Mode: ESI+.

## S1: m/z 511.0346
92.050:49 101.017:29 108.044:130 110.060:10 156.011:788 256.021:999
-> No annotation. Retention 226 s.

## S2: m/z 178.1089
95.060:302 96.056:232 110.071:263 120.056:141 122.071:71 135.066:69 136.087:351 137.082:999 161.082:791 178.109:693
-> Composition C8H12N5+; not identified further. Estimated probability 1.00. Retention 657 s.
Peaks:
  95.060 C5H7N2+ (C3H5N3 lost)
  96.056 C4H6N3+ (C4H6N2 lost)
  110.071 C5H8N3+ (C3H4N2 lost)
  120.056 C6H6N3+ (C2H6N2 lost)
  122.071 C6H8N3+ (C2H4N2 lost)
  135.066 C6H7N4+ (C2H5N lost)
  136.087 C7H10N3+ (CH2N2 lost)
  137.082 C6H9N4+ (C2H3N lost)
  161.082 C8H9N4+ (NH3 lost)
  178.109 precursor

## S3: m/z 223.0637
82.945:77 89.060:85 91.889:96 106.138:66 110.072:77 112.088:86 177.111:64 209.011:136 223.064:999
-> No annotation. Retention 643 s.

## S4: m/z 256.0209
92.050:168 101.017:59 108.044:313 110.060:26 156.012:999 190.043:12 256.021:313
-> [M+H]+, C9H9N3O2S2, c1cc(S(=O)(=O)Nc2nccs2)ccc1N, Sulfathiazole [level 2] Stereochemistry is not determined. (Benzene and substituted derivatives). Retention 229 s.
Peaks:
  92.050 C6H6N+ (piece *c1ccc(N)cc1)
  101.017 C3H5N2S+
  108.044 C6H6NO+
  156.012 C6H6NO2S+ (piece *S(=O)(=O)c1ccc(N)cc1)
  190.043 C9H8N3S+ (H2O2S lost)
  256.021 precursor

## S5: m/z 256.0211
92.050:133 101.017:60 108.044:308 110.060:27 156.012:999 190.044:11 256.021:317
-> Putatively Sulfathiazole (C9H9N3O2S2, [M+H]+): Nc1ccc(S(=O)(=O)Nc2nccs2)cc1. Class: Benzenoids / Benzene and substituted derivatives. Retention 240 s.
Peaks:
  92.050 C6H6N+ (piece *c1ccc(N)cc1)
  101.017 C3H5N2S+
  108.044 C6H6NO+
  156.012 C6H6NO2S+ (piece *S(=O)(=O)c1ccc(N)cc1)
  190.044 C9H8N3S+ (H2O2S lost)
  256.021 precursor

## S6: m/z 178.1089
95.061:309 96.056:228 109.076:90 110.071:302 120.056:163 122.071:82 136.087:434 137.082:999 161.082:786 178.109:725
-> Composition C8H12N5+; not identified further. Estimated probability 1.00. Retention 652 s.
Peaks:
  95.061 C5H7N2+ (C3H5N3 lost)
  96.056 C4H6N3+ (C4H6N2 lost)
  109.076 C6H9N2+ (C2H3N3 lost)
  110.071 C5H8N3+ (C3H4N2 lost)
  120.056 C6H6N3+ (C2H6N2 lost)
  122.071 C6H8N3+ (C2H4N2 lost)
  136.087 C7H10N3+ (CH2N2 lost)
  137.082 C6H9N4+ (C2H3N lost)
  161.082 C8H9N4+ (NH3 lost)
  178.109 precursor

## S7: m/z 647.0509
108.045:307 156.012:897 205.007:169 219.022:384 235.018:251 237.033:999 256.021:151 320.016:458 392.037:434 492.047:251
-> No annotation. Retention 367 s.

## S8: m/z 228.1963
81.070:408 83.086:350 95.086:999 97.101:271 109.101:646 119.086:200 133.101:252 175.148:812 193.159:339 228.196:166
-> Composition C13H26NO2+; not identified further. Likely class: Fatty Acyls. Estimated probability 1.00. Retention 471 s.
Peaks:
  81.070 C6H9+
  83.086 C6H11+
  95.086 C7H11+
  97.101 C7H13+
  109.101 C8H13+
  119.086 C9H11+
  133.101 C10H13+ (C3H13NO2 lost)
  175.148 C13H19+ (2 H2O + NH3 lost)
  193.159 C13H21O+ (H2O + NH3 lost)
  228.196 precursor

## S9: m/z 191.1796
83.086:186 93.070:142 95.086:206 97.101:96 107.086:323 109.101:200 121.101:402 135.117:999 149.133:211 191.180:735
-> Composition C14H23+; not identified further. Estimated probability 1.00. Retention 550 s.
Peaks:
  83.086 C6H11+
  93.070 C7H9+ (C7H14 lost)
  95.086 C7H11+ (C7H12 lost)
  97.101 C7H13+ (C7H10 lost)
  107.086 C8H11+ (C6H12 lost)
  109.101 C8H13+ (C6H10 lost)
  121.101 C9H13+ (C5H10 lost)
  135.117 C10H15+ (C4H8 lost)
  149.133 C11H17+ (C3H6 lost)
  191.180 precursor

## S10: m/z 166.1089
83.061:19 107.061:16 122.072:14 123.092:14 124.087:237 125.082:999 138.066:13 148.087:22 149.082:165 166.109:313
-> Composition C7H12N5+; not identified further. Estimated probability 1.00. Retention 655 s.
Peaks:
  124.087 C6H10N3+ (CH2N2 lost)
  125.082 C5H9N4+ (C2H3N lost)
  149.082 C7H9N4+ (NH3 lost)
  166.109 precursor

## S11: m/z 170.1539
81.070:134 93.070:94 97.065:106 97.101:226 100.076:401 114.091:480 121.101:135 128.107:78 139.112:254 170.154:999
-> Composition C10H20NO+; not identified further. Estimated probability 1.00. Retention 526 s.
Peaks:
  81.070 C6H9+ (C4H11NO lost)
  93.070 C7H9+ (C3H11NO lost)
  97.065 C6H9O+ (C4H11N lost)
  97.101 C7H13+ (C3H7NO lost)
  100.076 C5H10NO+ (C5H10 lost)
  114.091 C6H12NO+ (C4H8 lost)
  121.101 C9H13+ (CH7NO lost)
  128.107 C7H14NO+ (C3H6 lost)
  139.112 C9H15O+ (CH5N lost)
  170.154 precursor

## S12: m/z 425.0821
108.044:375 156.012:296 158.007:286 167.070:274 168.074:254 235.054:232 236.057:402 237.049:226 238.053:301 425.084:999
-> No annotation. Retention 364 s.

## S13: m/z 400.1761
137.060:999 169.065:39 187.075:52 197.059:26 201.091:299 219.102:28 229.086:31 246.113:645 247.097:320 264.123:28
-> Composition C22H26NO6+; not identified further. Estimated probability 0.97. Retention 396 s.
Peaks:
  137.060 C8H9O2+
  187.075 C12H11O2+
  201.091 C13H13O2+
  246.113 C14H16NO3+
  247.097 C14H15O4+

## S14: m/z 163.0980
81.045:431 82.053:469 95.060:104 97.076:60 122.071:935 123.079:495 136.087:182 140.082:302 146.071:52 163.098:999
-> Composition C8H11N4+; not identified further. Estimated probability 1.00. Retention 652 s.
Peaks:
  81.045 C4H5N2+ (C4H6N2 lost)
  95.060 C5H7N2+ (C3H4N2 lost)
  97.076 C5H9N2+ (C3H2N2 lost)
  122.071 C6H8N3+ (C2H3N lost)
  123.079 C6H9N3+•
  136.087 C7H10N3+ (HCN lost)
  146.071 C8H8N3+ (NH3 lost)
  163.098 precursor

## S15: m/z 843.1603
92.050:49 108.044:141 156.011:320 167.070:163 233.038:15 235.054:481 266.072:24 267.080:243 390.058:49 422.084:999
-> No annotation. Retention 364 s.

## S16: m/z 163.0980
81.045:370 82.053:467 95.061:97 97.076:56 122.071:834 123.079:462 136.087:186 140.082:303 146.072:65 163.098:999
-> Composition C8H11N4+; not identified further. Estimated probability 1.00. Retention 647 s.
Peaks:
  81.045 C4H5N2+ (C4H6N2 lost)
  95.061 C5H7N2+ (C3H4N2 lost)
  97.076 C5H9N2+ (C3H2N2 lost)
  122.071 C6H8N3+ (C2H3N lost)
  123.079 C6H9N3+•
  136.087 C7H10N3+ (HCN lost)
  146.072 C8H8N3+ (NH3 lost)
  163.098 precursor

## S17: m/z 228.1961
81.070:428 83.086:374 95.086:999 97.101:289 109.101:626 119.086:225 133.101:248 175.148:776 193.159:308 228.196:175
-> Composition C13H26NO2+; not identified further. Likely class: Fatty Acyls. Estimated probability 1.00. Retention 466 s.
Peaks:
  81.070 C6H9+
  83.086 C6H11+
  95.086 C7H11+
  97.101 C7H13+
  109.101 C8H13+
  119.086 C9H11+
  133.101 C10H13+ (C3H13NO2 lost)
  175.148 C13H19+ (2 H2O + NH3 lost)
  193.159 C13H21O+ (H2O + NH3 lost)
  228.196 precursor

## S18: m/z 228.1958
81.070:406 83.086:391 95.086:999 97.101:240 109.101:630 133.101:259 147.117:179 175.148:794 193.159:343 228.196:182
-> Composition C13H26NO2+; not identified further. Likely class: Fatty Acyls. Estimated probability 1.00. Retention 460 s.
Peaks:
  81.070 C6H9+
  83.086 C6H11+
  95.086 C7H11+
  97.101 C7H13+
  109.101 C8H13+
  133.101 C10H13+ (C3H13NO2 lost)
  147.117 C11H15+ (C2H11NO2 lost)
  175.148 C13H19+ (2 H2O + NH3 lost)
  193.159 C13H21O+ (H2O + NH3 lost)
  228.196 precursor

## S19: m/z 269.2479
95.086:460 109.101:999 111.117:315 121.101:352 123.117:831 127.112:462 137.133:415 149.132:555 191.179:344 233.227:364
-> Ion C17H33O2+, likely [M+H]+ of C17H32O2; structure open. Estimated probability 0.83. Retention 616 s.
Peaks:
  95.086 C7H11+
  109.101 C8H13+
  111.117 C8H15+
  121.101 C9H13+
  123.117 C9H15+
  127.112 C8H15O+
  137.133 C10H17+
  191.179 C14H23+ (C3H10O2 lost)
  233.227 C17H29+ (2 H2O lost)

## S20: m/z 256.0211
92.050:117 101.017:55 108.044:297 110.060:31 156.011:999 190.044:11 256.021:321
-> [M+H]+, C9H9N3O2S2, Nc1ccc(S(=O)(=O)Nc2nccs2)cc1, Sulfathiazole [level 2]. Class: Benzene and substituted derivatives. Retention 234 s.
Peaks:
  92.050 C6H6N+ (piece *c1ccc(N)cc1)
  101.017 C3H5N2S+
  108.044 C6H6NO+
  156.011 C6H6NO2S+ (piece *S(=O)(=O)c1ccc(N)cc1)
  190.044 C9H8N3S+ (H2O2S lost)
  256.021 precursor

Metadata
Acquired on: Q Exactive
Preparation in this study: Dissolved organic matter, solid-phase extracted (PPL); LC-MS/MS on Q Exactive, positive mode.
This injection: method: Q Exactive, positive mode, MS2; run type: pooled QC
Data set: DOM Interlab-LCMS Lab1
